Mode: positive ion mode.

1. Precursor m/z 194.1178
large, over 40% | 72.0816 [C4H10N+]	123.0114	194.1179 [precursor]
medium, 10 to 40% | 135.0443 [C8H7O2+ (C3H9N lost)]	167.1183
small, up to 10% | 58.0659 [C3H8N+]	70.0660 [C4H8N+]	71.0737	73.0848	125.0712	147.0807 [C10H11O+ (CH5NO lost)]	163.0395	166.1341
Call: Ion formula C11H16NO2+; adduct and structure open. Retention 15.5 min. Energy setting: 35.
Possible structures for C11H15NO2 [M+H]+ (probability): 3,4-Methylenedioxy-N-methylamphetamine (MDMA), CNC(C)Cc1ccc2c(c1)OCO2: 0.27; 1,3-Benzodioxolylbutanamine, CCC(N)Cc1ccc2c(c1)OCO2: 0.06; other: 0.67

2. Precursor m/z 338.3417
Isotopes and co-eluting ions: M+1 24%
large, over 40% | 57.0707 [C4H9+]	69.0707 [C5H9+]	71.0863 [C5H11+]	81.0706 [C6H9+]	83.0862 [C6H11+]	95.0862 [C7H11+]	97.1018 [C7H13+]	109.1017 [C8H13+]	111.1173 [C8H15+]	121.1016 [C9H13+]	135.1171 [C10H15+]	303.3049 [C22H39+ (H2O + NH3 lost)]	321.3156 [C22H41O+ (NH3 lost)]	338.3421 [precursor]
Call: Ion formula C22H44NO+; adduct and structure open. Retention 15.5 min. Energy setting: 35.

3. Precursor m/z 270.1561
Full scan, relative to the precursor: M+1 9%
large, over 40% | 210.1240 [C10H16N3O2+ (CH4N2O lost)]	211.1080 [C10H15N2O3+ (CH5N3 lost)]	270.1563 [precursor]
small, up to 10% | 165.1024 [C9H13N2O+]	183.1130 [C9H15N2O2+ (C2H5N3O lost)]	193.0975 [C10H13N2O2+ (CH7N3O lost)]	212.1114	252.1458 [C11H18N5O2+ (H2O lost)]	253.1302 [C11H17N4O3+ (NH3 lost)]
Call: Likely formula C11H19N5O3 ([M+H]+, ion C11H20N5O3+). Retention 15.5 min. Energy setting: 35.

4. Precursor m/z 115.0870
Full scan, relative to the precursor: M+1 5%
large, over 40% | 70.0659 [C4H8N+ (CH3NO lost)]
small, up to 10% | 115.0870 [precursor]
Call: Ion formula C5H11N2O+; adduct and structure open. Class: Carboxylic acids and derivatives. Retention 15.5 min. Energy setting: 35.
Possible structures (probability): 3-aminopiperidin-2-one, NC1CCCNC1=O as [M+H]+: 0.22; Ornithine, NCCCC(N)C(=O)O as [M+H-H2O]+: 0.22; prolinamide, NC(=O)C1CCCN1 as [M+H]+: 0.07; other: 0.49

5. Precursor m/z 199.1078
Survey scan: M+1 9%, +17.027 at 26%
large, over 40% | 109.0765 [C6H9N2+ (C3H6O3 lost)]	199.1080 [precursor]
small, up to 10% | 74.0971 [C4H12N+]	181.0972 [C9H13N2O2+ (H2O lost)]
Call: Ion formula C9H15N2O3+; adduct and structure open. Retention 15.5 min. Energy setting: 35.

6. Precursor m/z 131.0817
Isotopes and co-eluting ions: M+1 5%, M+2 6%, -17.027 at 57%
large, over 40% | 131.0818 [precursor]
medium, 10 to 40% | 60.0452 [C2H6NO+ (C3H5NO lost)]	72.0815 [C4H10N+ (CHNO2 lost)]	88.1127
small, up to 10% | 56.0504 [C3H6N+ (C2H5NO2 lost)]	60.0565	70.0660 [C4H8N+ (CH3NO2 lost)]	71.0612 [C3H7N2+ (C2H4O2 lost)]	75.9040	83.0611 [C4H7N2+ (CH4O2 lost)]	84.0450 [C4H6NO+ (CH5NO lost)]	84.0815	101.0714 [C4H9N2O+ (CH2O lost)]	114.1030
Call: Ion formula C5H11N2O2+; adduct and structure open. Retention 15.6 min. Energy setting: 35.

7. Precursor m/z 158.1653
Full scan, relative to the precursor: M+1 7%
large, over 40% | 70.0659 [C4H8N+ (C4H12N2 lost)]	72.0815 [C4H10N+ (C4H10N2 lost)]	84.0815 [C5H10N+ (C3H10N2 lost)]	89.1080 [C4H13N2+ (C4H7N lost)]
medium, 10 to 40% | 72.0453	98.0971 [C6H12N+ (C2H8N2 lost)]	100.1124 [C6H14N+ (C2H6N2 lost)]	102.0917	107.9755	112.0759	158.1652 [precursor]
Call: Likely formula C8H19N3 ([M+H]+, ion C8H20N3+). Retention 15.6 min. Energy setting: 35.
Possible structures for C8H19N3 [M+H]+ (probability): NCC=CCNCCCCN (in silico): 0.15; CNCCCNCC=CCN (in silico): 0.03; other: 0.82

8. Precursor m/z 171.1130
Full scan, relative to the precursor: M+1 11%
large, over 40% | 125.1077 [C7H13N2+ (CH2O2 lost)]	171.1131 [precursor]
medium, 10 to 40% | 72.0452 [C3H6NO+ (C5H9NO lost)]	89.0716 [C3H9N2O+ (C5H6O lost)]
small, up to 10% | 126.0916 [C7H12NO+ (CH3NO lost)]	154.0866 [C8H12NO2+ (NH3 lost)]
Call: Likely formula C8H14N2O2 ([M+H]+, ion C8H15N2O2+). Retention 15.6 min. Energy setting: 35.

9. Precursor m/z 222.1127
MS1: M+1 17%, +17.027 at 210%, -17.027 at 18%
large, over 40% | 119.0495 [C8H7O+]	178.1230 [C11H16NO+ (CO2 lost)]	222.1128 [precursor]
medium, 10 to 40% | 58.0659 [C3H8N+]	135.0443 [C8H7O2+ (C4H9NO lost)]	149.0236 [C8H5O3+ (C4H11N lost)]	163.0393 [C9H7O3+ (C3H9N lost)]
small, up to 10% | 59.9041	81.9304	87.0446 [C4H7O2+]	88.0695	102.0185 [C3H4NO3+]
Call: Ion formula C12H16NO3+; adduct and structure open. Retention 15.6 min. Energy setting: 35.
Possible structures for C12H16NO3 [M]+ (probability): C[N+](C)(C)CC(=O)c1ccc(C(=O)O)cc1 (in silico): 0.09; C[N+](C)(C)C(C(=O)O)C(=O)c1ccccc1 (in silico): 0.07; other: 0.84

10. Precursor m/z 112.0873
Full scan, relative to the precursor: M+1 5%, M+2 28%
large, over 40% | 95.0610 [C5H7N2+ (NH3 lost)]
medium, 10 to 40% | 112.0874 [precursor]
small, up to 10% | 83.0610 [C4H7N2+ (CH3N lost)]
Call: C5H9N3, seen as [M+H]+; assigned to Histamine, NCCc1c[nH]cn1. Retention 15.6 min. Energy setting: 35.
Possible structures for C5H9N3 [M+H]+ (probability): Histamine, NCCc1c[nH]cn1: 0.97; other: 0.03

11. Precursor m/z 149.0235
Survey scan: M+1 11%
large, over 40% | 149.0236 [precursor]
medium, 10 to 40% | 121.0287 [C7H5O2+ (CO lost)]
small, up to 10% | 52.9648	65.0394 [C5H5+ (C3O3 lost)]	82.9481	83.0061	85.0847	132.9775
Call: Ion formula C8H5O3+; adduct and structure open. Retention 15.6 min. Energy setting: 35.

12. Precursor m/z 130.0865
large, over 40% | 84.0815 [C5H10N+ (CH2O2 lost)]	88.1127	130.0866 [precursor]
medium, 10 to 40% | 54.9067	60.0452 [C2H6NO+ (C4H6O lost)]	70.0659 [C4H8N+ (C2H4O2 lost)]	72.0815 [C4H10N+ (C2H2O2 lost)]	74.0972 [C4H12N+ (C2O2 lost)]	84.0450 [C4H6NO+ (C2H6O lost)]	88.0763 [C4H10NO+ (C2H2O lost)]
small, up to 10% | 54.0346 [C3H4N+ (C3H8O2 lost)]	58.9714	63.0423	112.0764 [C6H10NO+ (H2O lost)]
Call: Likely formula C6H11NO2 ([M+H]+, ion C6H12NO2+). Retention 15.6 min. Energy setting: 35.
Possible structures for C6H11NO2 [M+H]+ (probability): N-(2-methylpropyl)-2-oxoacetamide, CC(C)CNC(=O)C=O: 0.10; 3-amino-2-oxohexanal, CCCC(N)C(=O)C=O: 0.05; other: 0.85

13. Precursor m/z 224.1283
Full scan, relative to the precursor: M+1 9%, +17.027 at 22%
large, over 40% | 165.0549 [C9H9O3+ (C3H9N lost)]	224.1283 [precursor]
medium, 10 to 40% | 93.0705 [C7H9+]	121.0651 [C8H9O+]
small, up to 10% | 58.0659 [C3H8N+]	60.0817 [C3H10N+]	79.0550 [C6H7+]	91.0549 [C7H7+]	119.0493 [C8H7O+]	149.0235	165.1028
Call: Ion formula C12H18NO3+; adduct and structure open. Retention 15.6 min. Energy setting: 35.

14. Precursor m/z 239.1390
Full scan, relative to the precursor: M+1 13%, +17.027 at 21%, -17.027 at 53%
large, over 40% | 193.1339 [C11H17N2O+ (CH2O2 lost)]	239.1393 [precursor]
medium, 10 to 40% | 165.1388 [C10H17N2+ (C2H2O3 lost)]	176.1072 [C11H14NO+ (CH5NO2 lost)]	212.1284 [C11H18NO3+ (HCN lost)]	221.1286 [C12H17N2O2+ (H2O lost)]
small, up to 10% | 56.0503 [C3H6N+]	110.0606 [C6H8NO+]	148.1122 [C10H14N+ (C2H5NO3 lost)]	164.1071 [C10H14NO+ (C2H5NO2 lost)]	166.1230 [C10H16NO+ (C2H3NO2 lost)]	194.1180 [C11H16NO2+ (CH3NO lost)]	194.1373
Call: Ion formula C12H19N2O3+; adduct and structure open. Retention 15.6 min. Energy setting: 35.

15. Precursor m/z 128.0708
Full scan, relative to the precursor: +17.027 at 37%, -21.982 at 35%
large, over 40% | 82.0658 [C5H8N+ (CH2O2 lost)]	128.0708 [precursor]
medium, 10 to 40% | 55.0551 [C4H7+ (C2H3NO2 lost)]	84.0814 [C5H10N+ (CO2 lost)]
small, up to 10% | 51.9797	63.0904	69.8778	70.0056	111.0559	112.1126	125.1672
Call: Ion formula C6H10NO2+; adduct and structure open. Retention 15.6 min. Energy setting: 35.
Possible structures for C6H9NO2 [M+H]+ (probability): 2,3,4,5-tetrahydropyridine-2-carboxylic acid, O=C(O)C1CCCC=N1: 0.07; Isoguvacine, O=C(O)C1=CCNCC1: 0.03; other: 0.90

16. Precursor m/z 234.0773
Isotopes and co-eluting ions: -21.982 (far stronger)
large, over 40% | 128.9538	144.9931 [C3H6NaO3S+ (C4H11NO lost)]	234.0773 [precursor]
medium, 10 to 40% | 66.9817	66.9891	112.0738 [C4H11NNaO+]	124.0873	186.8732	201.9296	218.0781
small, up to 10% | 80.1150	206.0834	208.7895
Call: Ion formula C7H17NNaO4S+; adduct and structure open. Another ion of the same compound would help confirm this. Retention 15.7 min. Energy setting: 35.

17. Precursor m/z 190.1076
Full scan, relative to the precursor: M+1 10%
large, over 40% | 116.0710 [C5H10NO2+ (C3H6O2 lost)]
medium, 10 to 40% | 98.0606 [C5H8NO+ (C3H8O3 lost)]	190.1077 [precursor]
small, up to 10% | 70.0659 [C4H8N+]	74.0720
Call: Ion formula C8H16NO4+; adduct and structure open. Retention 15.7 min. Energy setting: 35.

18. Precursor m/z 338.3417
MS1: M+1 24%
large, over 40% | 57.0707 [C4H9+]	69.0707 [C5H9+]	81.0706 [C6H9+]	83.0862 [C6H11+]	95.0861 [C7H11+]	97.1018 [C7H13+]	109.1017 [C8H13+]	111.1173 [C8H15+]	121.1015 [C9H13+]	135.1171 [C10H15+]	149.1328 [C11H17+]	303.3049 [C22H39+ (H2O + NH3 lost)]	321.3156 [C22H41O+ (NH3 lost)]	338.3420 [precursor]
Call: Ion formula C22H44NO+; adduct and structure open. Class: Fatty Acyls. Retention 15.7 min. Energy setting: 35.

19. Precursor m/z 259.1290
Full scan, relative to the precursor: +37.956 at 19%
large, over 40% | 259.1291 [precursor]
medium, 10 to 40% | 129.0187 [C5H5O4+]	169.0975 [C8H13N2O2+ (C3H6O3 lost)]
small, up to 10% | 57.0887	69.0342 [C4H5O+]	78.8856	139.0865 [C7H11N2O+]	140.0945	154.0741 [C7H10N2O2+•]	154.9688	168.0895 [C8H12N2O2+•]	199.1080 [C9H15N2O3+ (C2H4O2 lost)]	213.0991	214.0912
Call: Ion formula C11H19N2O5+; adduct and structure open. Retention 15.7 min. Energy setting: 35.

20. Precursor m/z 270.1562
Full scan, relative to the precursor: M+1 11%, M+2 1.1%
large, over 40% | 211.1080 [C10H15N2O3+ (CH5N3 lost)]	270.1564 [precursor]
medium, 10 to 40% | 210.1241 [C10H16N3O2+ (CH4N2O lost)]
small, up to 10% | 165.1026 [C9H13N2O+]	183.1132 [C9H15N2O2+ (C2H5N3O lost)]	193.0975 [C10H13N2O2+ (CH7N3O lost)]	212.1113	252.1459 [C11H18N5O2+ (H2O lost)]	253.1299 [C11H17N4O3+ (NH3 lost)]
Call: Likely formula C11H19N5O3 ([M+H]+, ion C11H20N5O3+). Retention 15.7 min. Energy setting: 35.

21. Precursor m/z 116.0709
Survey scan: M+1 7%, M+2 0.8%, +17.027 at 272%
large, over 40% | 70.0659 [C4H8N+ (CH2O2 lost)]
medium, 10 to 40% | 116.0710 [precursor]
Call: Ion formula C5H10NO2+; adduct and structure open. Retention 15.7 min. Energy setting: 35.
Possible structures for C5H9NO2 [M+H]+ (probability): Proline, O=C(O)C1CCCN1: 0.18; Allylglycine, C=CCC(N)C(=O)O: 0.03; 2-amino-3-methylbut-3-enoic acid, C=C(C)C(N)C(=O)O: 0.03; other: 0.76

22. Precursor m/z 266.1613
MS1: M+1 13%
large, over 40% | 110.0717 [C5H8N3+]	129.1025 [C6H13N2O+]	249.1349 [C12H17N4O2+ (NH3 lost)]	266.1616 [precursor]
medium, 10 to 40% | 84.0814 [C5H10N+]	221.1403	248.1513 [C12H18N5O+ (H2O lost)]
small, up to 10% | 166.0614 [C7H8N3O2+]	176.1185 [C10H14N3+ (C2H6N2O2 lost)]	231.1248 [C12H15N4O+ (H2O + NH3 lost)]
Call: Likely formula C12H19N5O2 ([M+H]+, ion C12H20N5O2+). Retention 15.7 min. Energy setting: 35.
Possible structures for C12H19N5O2 [M+H]+ (probability): NCCCCC1NC(=O)C(Cc2cnc[nH]2)NC1=O (in silico): 0.15; other: 0.85

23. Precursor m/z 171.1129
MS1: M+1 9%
large, over 40% | 125.1077 [C7H13N2+ (CH2O2 lost)]	171.1131 [precursor]
medium, 10 to 40% | 89.0716 [C3H9N2O+ (C5H6O lost)]
small, up to 10% | 72.0452 [C3H6NO+ (C5H9NO lost)]	83.0862 [C6H11+ (C2H4N2O2 lost)]	154.0865 [C8H12NO2+ (NH3 lost)]
Call: Likely formula C8H14N2O2 ([M+H]+, ion C8H15N2O2+). Retention 15.7 min. Energy setting: 35.

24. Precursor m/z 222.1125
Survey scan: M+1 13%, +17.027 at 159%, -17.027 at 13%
large, over 40% | 178.1230 [C11H16NO+ (CO2 lost)]	222.1129 [precursor]
medium, 10 to 40% | 58.0660 [C3H8N+]	91.0549 [C7H7+]	119.0495 [C8H7O+]	135.0445 [C8H7O2+ (C4H9NO lost)]	149.0236 [C8H5O3+ (C4H11N lost)]	163.0394 [C9H7O3+ (C3H9N lost)]	203.9600
small, up to 10% | 61.8972	61.9223	67.0711	76.0063	76.0265
Call: Ion formula C12H16NO3+; adduct and structure open. Retention 15.7 min. Energy setting: 35.
Possible structures for C12H16NO3 [M]+ (probability): C[N+](C)(C)CC(=O)c1ccc(C(=O)O)cc1 (in silico): 0.09; C[N+](C)(C)C(C(=O)O)C(=O)c1ccccc1 (in silico): 0.07; other: 0.84

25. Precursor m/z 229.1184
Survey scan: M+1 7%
large, over 40% | 139.0868 [C7H11N2O+ (C3H6O3 lost)]	229.1185 [precursor]
medium, 10 to 40% | 169.0976 [C8H13N2O2+ (C2H4O2 lost)]
small, up to 10% | 70.0658 [C4H8N+]	81.0706 [C6H9+]	95.0610 [C5H7N2+]	95.0860 [C7H11+]	109.0764 [C6H9N2+]	111.0918 [C6H11N2+]	138.0791	141.1025 [C7H13N2O+ (C3H4O3 lost)]	185.8395	211.1081 [C10H15N2O3+ (H2O lost)]	211.1189
Call: Ion formula C10H17N2O4+; adduct and structure open. Retention 15.8 min. Energy setting: 35.

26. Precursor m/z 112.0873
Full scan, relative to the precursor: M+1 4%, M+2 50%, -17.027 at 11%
large, over 40% | 95.0610 [C5H7N2+ (NH3 lost)]
medium, 10 to 40% | 112.0874 [precursor]
small, up to 10% | 83.0611 [C4H7N2+ (CH3N lost)]
Call: C5H9N3, seen as [M+H]+; assigned to Histamine, NCCc1c[nH]cn1. Retention 15.8 min. Energy setting: 35.
Possible structures for C5H9N3 [M+H]+ (probability): Histamine, NCCc1c[nH]cn1: 0.97; other: 0.03

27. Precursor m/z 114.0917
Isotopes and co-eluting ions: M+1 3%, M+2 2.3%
large, over 40% | 114.0917 [precursor]
medium, 10 to 40% | 70.0659 [C4H8N+ (C2H4O lost)]
small, up to 10% | 56.9883	63.9660	64.0664	68.0502 [C4H6N+ (C2H6O lost)]	69.0706 [C5H9+ (CH3NO lost)]	72.0815 [C4H10N+ (C2H2O lost)]	74.8837	79.0376	79.0549 [C6H7+ (H2O + NH3 lost)]	96.0642	96.0814 [C6H10N+ (H2O lost)]	97.0653 [C6H9O+ (NH3 lost)]
Call: Likely formula C6H11NO ([M+H]+, ion C6H12NO+). Retention 15.8 min. Energy setting: 35.
Possible structures for C6H13NO2 [M+H-H2O]+ (probability): Aminocaproic acid, NCCCCCC(=O)O: 0.08; Leucine, CC(C)CC(N)C(=O)O: 0.03; other: 0.89

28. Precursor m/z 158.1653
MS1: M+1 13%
large, over 40% | 70.0659 [C4H8N+ (C4H12N2 lost)]	72.0816 [C4H10N+ (C4H10N2 lost)]	84.0815 [C5H10N+ (C3H10N2 lost)]	89.1080 [C4H13N2+ (C4H7N lost)]
medium, 10 to 40% | 58.0658 [C3H8N+]	86.8645	98.0970 [C6H12N+ (C2H8N2 lost)]	100.1125 [C6H14N+ (C2H6N2 lost)]	102.0919	108.8861	112.0763	138.8238	158.1654 [precursor]
Call: Likely formula C8H19N3 ([M+H]+, ion C8H20N3+). Class: Organonitrogen compounds. Retention 15.8 min. Energy setting: 35.
Possible structures for C8H19N3 [M+H]+ (probability): NCC=CCNCCCCN (in silico): 0.15; CNCCCNCC=CCN (in silico): 0.03; other: 0.82

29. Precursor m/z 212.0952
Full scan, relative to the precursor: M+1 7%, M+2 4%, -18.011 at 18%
large, over 40% | 212.0953 [precursor]
small, up to 10% | 53.0241	72.0815 [C4H10N+]	90.0920 [C4H12NO+]	123.0114 [C3H7O3S+ (C4H11NO lost)]	168.0691 [C5H14NO3S+ (C2H4O lost)]
Call: Ion formula C7H18NO4S+; adduct and structure open. Class: Organic sulfonic acids and derivatives. Retention 15.8 min. Energy setting: 35.

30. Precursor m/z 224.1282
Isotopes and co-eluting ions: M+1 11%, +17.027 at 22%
large, over 40% | 165.0549 [C9H9O3+ (C3H9N lost)]	224.1283 [precursor]
medium, 10 to 40% | 93.0705 [C7H9+]	121.0652 [C8H9O+]
small, up to 10% | 58.0659 [C3H8N+]	60.0815 [C3H10N+]	79.0549 [C6H7+]	84.0814 [C5H10N+]	91.0547 [C7H7+]	149.0236
Call: Ion formula C12H18NO3+; adduct and structure open. Retention 15.8 min. Energy setting: 35.

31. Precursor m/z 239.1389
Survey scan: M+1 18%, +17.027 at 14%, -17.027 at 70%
large, over 40% | 193.1339 [C11H17N2O+ (CH2O2 lost)]	239.1394 [precursor]
medium, 10 to 40% | 165.1390 [C10H17N2+ (C2H2O3 lost)]	212.1286 [C11H18NO3+ (HCN lost)]	221.1286 [C12H17N2O2+ (H2O lost)]
small, up to 10% | 56.0504 [C3H6N+]	148.1126 [C10H14N+ (C2H5NO3 lost)]	164.1076 [C10H14NO+ (C2H5NO2 lost)]	166.1231 [C10H16NO+ (C2H3NO2 lost)]	176.1074 [C11H14NO+ (CH5NO2 lost)]	194.0851
Call: Ion formula C12H19N2O3+; adduct and structure open. Retention 15.8 min. Energy setting: 35.
Possible structures for C12H18N2O3 [M+H]+ (probability): O=C(O)C1C2CNCC(C2)C2CCCC(=O)N21: 0.04; 2-amino-6-(2-formyl-5-methylpyrrol-1-yl)hexanoic acid, Cc1ccc(C=O)n1CCCCC(N)C(=O)O (in silico): 0.04; O=C(O)C1CC2(CN1)CC1(CCCC1)NC2=O: 0.03; other: 0.89

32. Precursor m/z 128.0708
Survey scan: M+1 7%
large, over 40% | 82.0658 [C5H8N+ (CH2O2 lost)]	128.0709 [precursor]
small, up to 10% | 55.0551 [C4H7+ (C2H3NO2 lost)]
Call: Ion formula C6H10NO2+; adduct and structure open. Retention 15.8 min. Energy setting: 35.
Possible structures (probability): O=C(O)C1=NCCCC1 as [M+H]+: 0.17; Isoguvacine, O=C(O)C1=CCNCC1 as [M+H]+: 0.07; O=C(O)C1CCC(O)CN1 as [M+H-H2O]+: 0.04; 4-Methylene-proline, C=C1CNC(C(=O)O)C1 as [M+H]+: 0.04; other: 0.68

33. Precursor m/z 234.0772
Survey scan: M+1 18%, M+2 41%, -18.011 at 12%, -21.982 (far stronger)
large, over 40% | 144.9933 [C3H6NaO3S+ (C4H11NO lost)]	234.0775 [precursor]
medium, 10 to 40% | 69.8913	112.0739 [C4H11NNaO+]	206.2527	206.2623
small, up to 10% | 61.9152	66.9932	67.0245	67.0264	69.9562	76.0146
Call: Ion formula C7H17NNaO4S+; adduct and structure open. Another ion of the same compound would help confirm this. Retention 15.8 min. Energy setting: 35.

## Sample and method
Organism: Bacteroides thetaiotaomicron
Acquired on: Thermo Q-Exactive HF
Study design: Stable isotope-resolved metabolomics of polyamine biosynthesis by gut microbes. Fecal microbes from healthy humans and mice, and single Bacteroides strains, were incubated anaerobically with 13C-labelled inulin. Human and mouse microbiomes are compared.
This injection: strain: ATCC 29148; method: HILIC-HRMS; material: microbial cells; treatment: 13C-labelled inulin tracer; time: 24 h
Project: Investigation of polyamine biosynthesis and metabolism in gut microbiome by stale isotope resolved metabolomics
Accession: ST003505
